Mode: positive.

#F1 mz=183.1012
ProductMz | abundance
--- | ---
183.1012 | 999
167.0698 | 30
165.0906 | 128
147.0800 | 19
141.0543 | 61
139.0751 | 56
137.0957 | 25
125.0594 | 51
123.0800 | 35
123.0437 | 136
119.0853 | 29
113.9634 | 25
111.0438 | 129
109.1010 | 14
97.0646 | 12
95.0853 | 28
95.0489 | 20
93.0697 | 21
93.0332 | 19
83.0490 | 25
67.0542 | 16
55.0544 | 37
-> Ion C10H15O3+, likely [M+H]+ of C10H14O3; structure open. (p = 0.87). Eluted at 6.6 min.

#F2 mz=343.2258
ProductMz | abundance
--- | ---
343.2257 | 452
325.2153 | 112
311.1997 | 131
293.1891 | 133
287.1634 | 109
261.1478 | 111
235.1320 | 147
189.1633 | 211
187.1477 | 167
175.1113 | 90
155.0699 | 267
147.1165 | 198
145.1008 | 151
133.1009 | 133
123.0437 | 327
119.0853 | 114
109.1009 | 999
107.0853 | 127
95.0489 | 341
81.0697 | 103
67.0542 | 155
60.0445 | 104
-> The ion is C22H31O3+. (p = 1.00). Eluted at 6.5 min.

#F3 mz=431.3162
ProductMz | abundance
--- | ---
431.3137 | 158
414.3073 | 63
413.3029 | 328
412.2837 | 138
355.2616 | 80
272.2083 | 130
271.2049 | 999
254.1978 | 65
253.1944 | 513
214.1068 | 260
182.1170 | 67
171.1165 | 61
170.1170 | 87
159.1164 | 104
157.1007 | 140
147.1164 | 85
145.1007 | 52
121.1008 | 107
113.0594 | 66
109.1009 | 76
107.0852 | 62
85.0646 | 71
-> Ion C27H43O4+, likely [M+H]+ of C27H42O4; structure open. (p = 0.98). Eluted at 6.5 min.

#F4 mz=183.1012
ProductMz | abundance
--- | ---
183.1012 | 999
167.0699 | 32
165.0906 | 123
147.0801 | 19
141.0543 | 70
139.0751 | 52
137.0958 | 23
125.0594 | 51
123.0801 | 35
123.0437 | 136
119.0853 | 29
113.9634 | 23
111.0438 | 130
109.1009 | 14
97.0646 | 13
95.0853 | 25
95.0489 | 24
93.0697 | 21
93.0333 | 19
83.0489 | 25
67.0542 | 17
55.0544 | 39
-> Main product ions: 165.0906 C10H13O2+, 123.0437 C7H7O2+, 111.0438 C6H7O2+. Ion C10H15O3+, likely [M+H]+ of C10H14O3; structure open. (p = 0.88). Eluted at 6.5 min.

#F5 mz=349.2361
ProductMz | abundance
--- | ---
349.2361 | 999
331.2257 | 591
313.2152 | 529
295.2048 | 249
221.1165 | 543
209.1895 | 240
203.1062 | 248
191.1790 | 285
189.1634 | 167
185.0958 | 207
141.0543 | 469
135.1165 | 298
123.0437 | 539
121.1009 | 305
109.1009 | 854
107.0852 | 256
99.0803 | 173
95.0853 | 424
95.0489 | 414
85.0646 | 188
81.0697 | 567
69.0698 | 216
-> Main product ions: 331.2257 C21H31O3+, 109.1009 C8H13+. Ion C21H33O4+, likely [M+H]+ of C21H32O4; structure open. Class: Prenol lipids. (p = 0.81). Eluted at 6.6 min.

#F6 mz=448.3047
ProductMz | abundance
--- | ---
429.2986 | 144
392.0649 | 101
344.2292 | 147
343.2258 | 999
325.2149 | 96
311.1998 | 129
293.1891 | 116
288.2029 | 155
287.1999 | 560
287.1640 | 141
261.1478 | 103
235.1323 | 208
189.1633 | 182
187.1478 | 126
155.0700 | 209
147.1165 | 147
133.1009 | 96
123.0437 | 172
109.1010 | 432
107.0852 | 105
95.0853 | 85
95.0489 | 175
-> Ion C26H42NO5+, likely [M+NH4]+ of C26H38O5; structure open. Class: Prenol lipids. (p = 0.95). Eluted at 6.5 min.

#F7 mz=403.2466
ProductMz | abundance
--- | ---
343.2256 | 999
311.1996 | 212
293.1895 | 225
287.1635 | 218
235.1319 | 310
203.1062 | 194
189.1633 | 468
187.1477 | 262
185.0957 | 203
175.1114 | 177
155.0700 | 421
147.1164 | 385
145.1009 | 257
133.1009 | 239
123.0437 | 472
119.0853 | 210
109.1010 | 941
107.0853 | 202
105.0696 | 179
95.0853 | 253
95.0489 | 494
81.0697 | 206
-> Main product ions: 343.2256 C22H31O3+, 123.0437 C7H7O2+, 109.1010 C8H13+, 95.0489 C6H7O+. Ion C24H35O5+, likely [M+H]+ of C24H34O5; structure open. (p = 0.80). Eluted at 6.4 min.

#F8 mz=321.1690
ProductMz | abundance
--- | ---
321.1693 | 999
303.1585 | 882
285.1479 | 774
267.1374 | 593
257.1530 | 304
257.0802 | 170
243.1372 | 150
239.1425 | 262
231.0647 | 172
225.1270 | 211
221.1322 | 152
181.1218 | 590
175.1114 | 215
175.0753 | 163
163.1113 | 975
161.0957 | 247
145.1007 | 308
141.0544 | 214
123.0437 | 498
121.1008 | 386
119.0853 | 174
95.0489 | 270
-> Fragments: 303.1585 C18H23O4+, 285.1479 C18H21O3+, 163.1113 C11H15O+. Ion C18H25O5+, likely [M+H]+ of C18H24O5; structure open. (p = 0.96). Eluted at 6.5 min.
Possible structures for C18H24O5 [M+H]+ (probability): CC12CCC3C(CCC4(O)C(O)C(=O)C=CC34O)C1CCC2=O 4% | Tricycloalternarene L, CC(CCC(=O)O)C1=CCC2(C)OC3=C(CC12)C(=O)CCC3O 3% | Tricycloalternarene a, CC(CCC(=O)O)C1=CCC2(C)OC3=C(CC12)C(=O)C(O)CC3 3% | other 90%

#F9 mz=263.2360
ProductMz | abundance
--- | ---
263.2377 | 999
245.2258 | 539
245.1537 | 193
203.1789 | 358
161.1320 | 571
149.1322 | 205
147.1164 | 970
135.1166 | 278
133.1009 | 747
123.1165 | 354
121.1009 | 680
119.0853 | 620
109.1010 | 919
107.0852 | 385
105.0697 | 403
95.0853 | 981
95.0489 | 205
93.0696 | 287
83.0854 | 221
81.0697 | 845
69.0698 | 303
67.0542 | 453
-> The ion is C18H31O+. (p = 1.00). Eluted at 6.6 min.

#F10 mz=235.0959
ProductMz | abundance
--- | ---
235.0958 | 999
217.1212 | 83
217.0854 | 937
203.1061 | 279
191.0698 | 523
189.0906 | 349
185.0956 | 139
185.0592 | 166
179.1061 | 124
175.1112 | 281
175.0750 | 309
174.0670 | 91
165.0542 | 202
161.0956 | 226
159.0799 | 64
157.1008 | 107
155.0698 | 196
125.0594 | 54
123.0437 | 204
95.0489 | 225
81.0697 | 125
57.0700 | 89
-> The ion is C13H15O4+. (p = 1.00). Eluted at 6.5 min.

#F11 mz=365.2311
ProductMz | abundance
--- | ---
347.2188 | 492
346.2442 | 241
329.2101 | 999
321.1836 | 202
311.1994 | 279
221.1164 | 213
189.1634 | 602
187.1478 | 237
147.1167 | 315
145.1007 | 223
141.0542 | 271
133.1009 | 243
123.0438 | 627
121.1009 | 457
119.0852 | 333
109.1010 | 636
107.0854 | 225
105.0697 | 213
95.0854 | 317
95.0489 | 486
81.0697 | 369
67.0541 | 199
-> The ion is C21H33O5+. (p = 1.00). Eluted at 6.4 min.

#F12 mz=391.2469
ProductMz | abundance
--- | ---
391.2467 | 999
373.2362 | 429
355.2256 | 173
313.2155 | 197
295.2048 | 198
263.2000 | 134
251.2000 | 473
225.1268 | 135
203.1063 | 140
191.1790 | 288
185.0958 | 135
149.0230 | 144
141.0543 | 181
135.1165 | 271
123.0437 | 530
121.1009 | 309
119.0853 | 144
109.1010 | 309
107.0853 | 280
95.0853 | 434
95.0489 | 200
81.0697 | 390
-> Fragment formulas: 373.2362 C23H33O4+, 251.2000 C16H27O2+, 123.0437 C7H7O2+, 109.1010 C8H13+, 95.0853 C7H11+, 81.0697 C6H9+. The ion is C23H35O5+. (p = 1.00). Eluted at 6.7 min.

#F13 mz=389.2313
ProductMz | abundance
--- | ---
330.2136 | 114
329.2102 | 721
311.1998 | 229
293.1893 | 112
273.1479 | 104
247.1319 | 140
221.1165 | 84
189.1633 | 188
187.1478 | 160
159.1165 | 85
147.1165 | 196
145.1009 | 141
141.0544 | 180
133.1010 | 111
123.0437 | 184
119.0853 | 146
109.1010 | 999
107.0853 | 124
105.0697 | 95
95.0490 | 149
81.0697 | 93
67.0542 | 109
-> The ion is C23H33O5+. (p = 1.00). Eluted at 6.5 min.

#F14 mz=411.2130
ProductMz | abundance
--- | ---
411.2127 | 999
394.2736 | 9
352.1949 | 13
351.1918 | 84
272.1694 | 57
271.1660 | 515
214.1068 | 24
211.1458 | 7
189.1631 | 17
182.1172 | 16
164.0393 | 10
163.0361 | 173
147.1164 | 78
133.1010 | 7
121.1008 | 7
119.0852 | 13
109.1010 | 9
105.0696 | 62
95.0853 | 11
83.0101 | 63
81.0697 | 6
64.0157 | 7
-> Assigned ions: 351.1918 C21H28NaO3+, 271.1660 C16H24NaO2+, 163.0361 C7H8NaO3+, 147.1164 C11H15+, 105.0696 C8H9+, 83.0101 C2H4NaO2+. Ion C23H32NaO5+, likely [M+Na]+ of C23H32O5; structure open. (p = 0.93). Eluted at 6.4 min.
Possible structures for C23H32O5 [M+Na]+ (probability): Tricycloalternarene b, CC(=O)OCC(C)=CCCC(C)C1=CCC2(C)OC3=C(CC12)C(=O)C(O)CC3 11% | other 89%

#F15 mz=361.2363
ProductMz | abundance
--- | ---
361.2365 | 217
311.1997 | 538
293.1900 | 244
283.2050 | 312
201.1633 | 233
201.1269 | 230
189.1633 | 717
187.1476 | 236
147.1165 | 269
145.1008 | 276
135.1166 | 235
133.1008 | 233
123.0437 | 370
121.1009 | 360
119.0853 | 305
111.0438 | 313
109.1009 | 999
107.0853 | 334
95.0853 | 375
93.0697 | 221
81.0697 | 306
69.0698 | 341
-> Peaks explained: 311.1997 C21H27O2+, 189.1633 C14H21+, 109.1009 C8H13+, 95.0853 C7H11+. The ion is C22H33O4+. (p = 1.00). Eluted at 6.6 min.

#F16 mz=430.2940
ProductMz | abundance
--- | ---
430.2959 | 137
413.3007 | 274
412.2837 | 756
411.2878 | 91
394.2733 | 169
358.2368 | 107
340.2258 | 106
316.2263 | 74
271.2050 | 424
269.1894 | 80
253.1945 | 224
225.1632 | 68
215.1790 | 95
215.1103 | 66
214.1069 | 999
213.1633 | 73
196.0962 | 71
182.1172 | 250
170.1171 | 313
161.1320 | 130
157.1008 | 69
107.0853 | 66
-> C26H39NO4, [M+H]+: CCC(C)c1c(O)c(C(=O)C2C3C(C)CC(C)CC3C=CC2C2(C)OC2C)c(O)n1C or an isomer (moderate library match). Eluted at 6.5 min.

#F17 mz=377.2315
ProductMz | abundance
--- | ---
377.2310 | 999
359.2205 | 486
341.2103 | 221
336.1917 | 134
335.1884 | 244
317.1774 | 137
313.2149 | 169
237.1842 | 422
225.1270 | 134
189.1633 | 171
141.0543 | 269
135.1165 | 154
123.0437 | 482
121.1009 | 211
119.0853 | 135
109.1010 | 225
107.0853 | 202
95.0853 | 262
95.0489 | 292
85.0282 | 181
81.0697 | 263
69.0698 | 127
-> The ion is C22H33O5+. (p = 1.00). Eluted at 6.4 min.

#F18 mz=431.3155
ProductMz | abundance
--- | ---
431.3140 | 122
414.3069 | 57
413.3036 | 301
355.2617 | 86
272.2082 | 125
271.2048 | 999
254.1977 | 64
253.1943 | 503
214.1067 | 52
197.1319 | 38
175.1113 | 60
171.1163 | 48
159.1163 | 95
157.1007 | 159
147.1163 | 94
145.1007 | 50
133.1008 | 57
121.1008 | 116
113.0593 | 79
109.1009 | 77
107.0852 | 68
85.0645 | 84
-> Ion C27H43O4+, likely [M+H]+ of C27H42O4; structure open. (p = 0.99). Eluted at 6.6 min.

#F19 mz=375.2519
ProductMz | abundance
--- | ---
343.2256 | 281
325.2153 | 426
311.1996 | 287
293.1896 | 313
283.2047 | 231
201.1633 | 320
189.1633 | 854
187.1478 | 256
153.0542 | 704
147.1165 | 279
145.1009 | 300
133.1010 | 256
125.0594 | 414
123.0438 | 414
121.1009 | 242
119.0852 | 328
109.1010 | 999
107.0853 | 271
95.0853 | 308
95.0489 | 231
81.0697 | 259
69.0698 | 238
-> The ion is C23H35O4+. (p = 0.99). Eluted at 6.7 min.

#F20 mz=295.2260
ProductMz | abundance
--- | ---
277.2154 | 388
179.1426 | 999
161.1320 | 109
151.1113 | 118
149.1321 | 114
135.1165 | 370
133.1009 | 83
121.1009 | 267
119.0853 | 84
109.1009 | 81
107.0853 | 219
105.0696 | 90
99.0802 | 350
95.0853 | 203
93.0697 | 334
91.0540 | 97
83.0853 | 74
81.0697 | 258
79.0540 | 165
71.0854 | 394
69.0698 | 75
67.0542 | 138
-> Fragment formulas: 179.1426 C12H19O+, 71.0854 C5H11+. [M+H]+ of FA 18:3;O, C18H30O3; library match, given at the level the spectrum supports. Eluted at 6.7 min.

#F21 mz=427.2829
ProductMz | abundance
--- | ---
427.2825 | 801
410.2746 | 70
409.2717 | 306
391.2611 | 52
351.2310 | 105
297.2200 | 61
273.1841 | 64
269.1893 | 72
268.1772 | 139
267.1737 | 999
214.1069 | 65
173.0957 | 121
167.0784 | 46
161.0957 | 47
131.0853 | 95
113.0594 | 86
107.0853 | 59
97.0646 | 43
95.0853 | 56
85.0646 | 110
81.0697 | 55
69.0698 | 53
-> Assigned ions: 409.2717 C27H37O3+, 267.1737 C19H23O+, 173.0957 C12H13O+, 85.0646 C5H9O+. The ion is C27H39O4+. Class: Steroids and steroid derivatives. (p = 0.99). Eluted at 6.5 min.

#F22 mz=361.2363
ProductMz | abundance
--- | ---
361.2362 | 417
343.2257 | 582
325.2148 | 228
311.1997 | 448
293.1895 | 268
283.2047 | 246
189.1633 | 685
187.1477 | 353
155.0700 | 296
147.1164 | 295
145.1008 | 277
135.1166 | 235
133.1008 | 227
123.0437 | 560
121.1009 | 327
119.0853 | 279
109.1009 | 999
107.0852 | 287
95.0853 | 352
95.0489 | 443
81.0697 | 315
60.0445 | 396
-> The ion is C22H33O4+. (p = 1.00). Eluted at 6.4 min.

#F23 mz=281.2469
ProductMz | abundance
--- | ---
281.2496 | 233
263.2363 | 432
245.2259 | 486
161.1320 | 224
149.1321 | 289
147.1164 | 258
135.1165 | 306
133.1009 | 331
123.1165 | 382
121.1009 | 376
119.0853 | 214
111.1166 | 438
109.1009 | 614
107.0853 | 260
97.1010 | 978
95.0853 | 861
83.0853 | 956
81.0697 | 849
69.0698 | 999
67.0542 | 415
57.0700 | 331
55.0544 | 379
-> The ion is C18H33O2+. (p = 1.00). Eluted at 6.7 min.

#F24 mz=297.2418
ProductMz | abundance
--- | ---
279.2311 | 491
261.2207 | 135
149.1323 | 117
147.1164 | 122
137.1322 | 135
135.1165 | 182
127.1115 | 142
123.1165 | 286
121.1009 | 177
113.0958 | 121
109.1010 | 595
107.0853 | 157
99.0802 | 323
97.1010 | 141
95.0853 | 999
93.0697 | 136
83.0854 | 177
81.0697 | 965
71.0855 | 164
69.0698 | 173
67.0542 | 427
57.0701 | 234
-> The ion is C18H33O3+. (p = 1.00). Eluted at 6.4 min.

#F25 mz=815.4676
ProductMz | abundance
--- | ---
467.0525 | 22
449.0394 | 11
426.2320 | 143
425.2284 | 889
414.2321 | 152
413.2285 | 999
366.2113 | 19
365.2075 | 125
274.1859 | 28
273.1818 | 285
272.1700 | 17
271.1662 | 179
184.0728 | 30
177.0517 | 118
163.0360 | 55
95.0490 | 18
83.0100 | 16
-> No annotation. Eluted at 6.6 min.

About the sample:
Sample origin: Alternaria
MS platform: Q Exactive
Preparation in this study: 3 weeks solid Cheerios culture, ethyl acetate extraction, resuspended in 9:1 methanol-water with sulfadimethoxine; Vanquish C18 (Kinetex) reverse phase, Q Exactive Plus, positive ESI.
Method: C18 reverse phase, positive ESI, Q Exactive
Extract: ethyl acetate
Time: 3 weeks
Material: fungal culture extract
Project: Chemical and Genetic Fungal Diversity
Repository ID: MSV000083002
